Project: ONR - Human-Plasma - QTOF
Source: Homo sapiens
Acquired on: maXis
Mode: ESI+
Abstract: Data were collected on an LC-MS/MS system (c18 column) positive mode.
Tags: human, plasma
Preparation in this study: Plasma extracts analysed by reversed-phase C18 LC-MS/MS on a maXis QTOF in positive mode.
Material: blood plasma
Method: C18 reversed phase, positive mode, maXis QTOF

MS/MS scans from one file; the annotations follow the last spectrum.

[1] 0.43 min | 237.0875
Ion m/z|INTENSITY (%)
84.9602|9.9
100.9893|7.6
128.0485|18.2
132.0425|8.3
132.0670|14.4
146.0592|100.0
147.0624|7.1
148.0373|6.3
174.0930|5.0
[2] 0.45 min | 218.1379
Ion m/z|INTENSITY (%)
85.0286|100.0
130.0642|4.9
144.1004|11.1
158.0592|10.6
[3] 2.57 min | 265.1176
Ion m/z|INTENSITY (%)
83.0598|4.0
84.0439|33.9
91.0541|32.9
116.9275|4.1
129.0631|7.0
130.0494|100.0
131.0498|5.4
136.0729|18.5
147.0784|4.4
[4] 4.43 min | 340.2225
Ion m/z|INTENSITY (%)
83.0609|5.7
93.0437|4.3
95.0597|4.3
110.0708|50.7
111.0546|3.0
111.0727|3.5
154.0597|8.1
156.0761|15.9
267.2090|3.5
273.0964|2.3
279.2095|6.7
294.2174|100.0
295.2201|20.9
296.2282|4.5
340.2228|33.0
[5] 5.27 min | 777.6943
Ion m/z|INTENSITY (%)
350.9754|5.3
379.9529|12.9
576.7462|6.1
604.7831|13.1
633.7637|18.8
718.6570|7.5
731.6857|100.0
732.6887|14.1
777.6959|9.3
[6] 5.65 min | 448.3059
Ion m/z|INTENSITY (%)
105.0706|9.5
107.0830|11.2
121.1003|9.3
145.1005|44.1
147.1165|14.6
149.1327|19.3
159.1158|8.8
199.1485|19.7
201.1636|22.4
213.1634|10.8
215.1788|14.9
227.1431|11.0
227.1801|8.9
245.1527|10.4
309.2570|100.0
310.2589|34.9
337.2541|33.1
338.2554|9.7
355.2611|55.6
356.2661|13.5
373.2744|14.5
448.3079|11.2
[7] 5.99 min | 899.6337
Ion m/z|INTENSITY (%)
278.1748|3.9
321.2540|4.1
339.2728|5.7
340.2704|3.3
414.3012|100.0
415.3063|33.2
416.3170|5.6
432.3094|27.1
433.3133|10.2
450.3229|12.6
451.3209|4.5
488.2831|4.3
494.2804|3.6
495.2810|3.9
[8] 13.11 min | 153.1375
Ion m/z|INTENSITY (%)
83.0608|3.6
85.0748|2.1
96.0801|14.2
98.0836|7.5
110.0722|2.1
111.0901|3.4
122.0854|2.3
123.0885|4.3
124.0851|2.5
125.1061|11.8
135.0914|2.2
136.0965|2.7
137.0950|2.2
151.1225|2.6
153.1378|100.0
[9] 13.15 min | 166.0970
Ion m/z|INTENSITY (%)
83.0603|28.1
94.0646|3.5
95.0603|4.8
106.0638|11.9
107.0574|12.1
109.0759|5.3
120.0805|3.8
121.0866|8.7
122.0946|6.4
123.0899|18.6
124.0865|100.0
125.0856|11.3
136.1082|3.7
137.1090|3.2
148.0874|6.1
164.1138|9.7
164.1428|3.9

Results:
1 (237.0875): Likely formula C11H12N2O4 ([M+H]+, ion C11H13N2O4+).
Possible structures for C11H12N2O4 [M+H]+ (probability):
3-(3-hydroxy-2-oxo-2,3-dihydro-1H-indol-3-yl)-alanine, NC(CC1(O)C(=O)Nc2ccccc21)C(=O)O, p=31%
O=C(O)C1CC2c3ccccc3N(O)C2(O)N1, p=11%
2-amino-3-(3,4-dihydroxyindol-3-yl)propanoic acid, NC(CC1(O)C=Nc2cccc(O)c21)C(=O)O, p=4%
something else, p=54%
Assigned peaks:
146.0592: C9H8NO+ loss of C2H5NO3
132.0670: C8H8N2+•
132.0425: C8H6NO+
128.0485: C9H6N+
2 (218.1379): Ion formula C10H20NO4+; adduct and structure open.
Assigned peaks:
144.1004: C7H14NO2+ loss of C3H6O2
130.0642: C9H8N+ loss of CH12O4
85.0286: C4H5O2+
3 (265.1176): Neutral formula C13H16N2O4 ([M+H]+); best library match Phenylacetylglutamine, SMILES NC(=O)CCC(NC(=O)Cc1ccccc1)C(=O)O. (Carboxylic acids and derivatives).
Assigned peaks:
130.0494: C5H8NO3+ (*C(CCC(N)=O)C(=O)O)
91.0541: C7H7+ benzyl/tropylium
84.0439: C4H6NO+
83.0598: C4H7N2+
4 (340.2225): Likely formula C17H29N3O4 ([M+H]+, ion C17H30N3O4+). Likely class: Carboxylic acids and derivatives.
Possible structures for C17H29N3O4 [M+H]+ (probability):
CCCCCCCCC(O)CC(=O)NC(Cc1cnc[nH]1)C(=O)O (in silico), p=7%
CCCCCCCCCC(O)C(=O)NC(Cc1cnc[nH]1)C(=O)O (in silico), p=6%
something else, p=87%
Assigned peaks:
340.2228: C17H30N3O4+ precursor
294.2174: C16H28N3O2+ loss of CH2O2
156.0761: C6H10N3O2+
154.0597: C6H8N3O2+
110.0708: C5H8N3+
95.0597: C5H7N2+
93.0437: C5H5N2+
5 (777.6943): Ion formula C47H94NaO6+; adduct and structure open. Likely class: Carboxylic acids and derivatives.
Assigned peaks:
777.6959: C47H94NaO6+ precursor
731.6857: C46H92NaO4+ loss of CH2O2
6 (448.3059): Ion formula C26H42NO5+; adduct and structure open. Likely class: Steroids and steroid derivatives.
Assigned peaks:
448.3079: C26H42NO5+ precursor
355.2611: C24H35O2+ loss of C2H7NO3
309.2570: C23H33+
245.1527: C16H21O2+
227.1431: C16H19O+
215.1788: C16H23+
213.1634: C16H21+
201.1636: C15H21+
159.1158: C12H15+
147.1165: C11H15+
145.1005: C11H13+
121.1003: C9H13+
7 (899.6337): Ion formula C52H87N2O10+; adduct and structure open. Likely class: Steroids and steroid derivatives.
Possible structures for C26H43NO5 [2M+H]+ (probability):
Glycoursodeoxycholic acid, CC(CCC(=O)NCC(=O)O)C1CCC2C3C(O)CC4CC(O)CCC4(C)C3CCC12C, p=30%
glycodeoxycholic acid, CC(CCC(=O)NCC(=O)O)C1CCC2C3CCC4CC(O)CCC4(C)C3CC(O)C12C, p=6%
Glycohyodeoxycholic acid, CC(CCC(=O)NCC(=O)O)C1CCC2C3CC(O)C4CC(O)CCC4(C)C3CCC12C, p=5%
something else, p=59%
Assigned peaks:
488.2831: C24H42NO9+
432.3094: C26H42NO4+
414.3012: C29H38N2+•
321.2540: C24H33+
8 (153.1375): Ion formula C9H17N2+; adduct and structure open. Likely class: Azepanes.
Assigned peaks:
153.1378: C9H17N2+ precursor
125.1061: C7H13N2+ loss of C2H4
111.0901: C6H11N2+ loss of C3H6
96.0801: C6H10N+ loss of C3H7N
85.0748: C4H9N2+ loss of C5H8
83.0608: C4H7N2+ loss of C5H10
9 (166.0970): Likely formula C8H11N3O ([M+H]+, ion C8H12N3O+).
Assigned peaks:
124.0865: C6H10N3+ loss of C2H2O
123.0899: C7H11N2+ loss of HNCO
109.0759: C6H9N2+ loss of C2H3NO
106.0638: C7H8N+ loss of CH4N2O
95.0603: C5H7N2+ loss of C3H5NO
83.0603: C4H7N2+ loss of C4H5NO
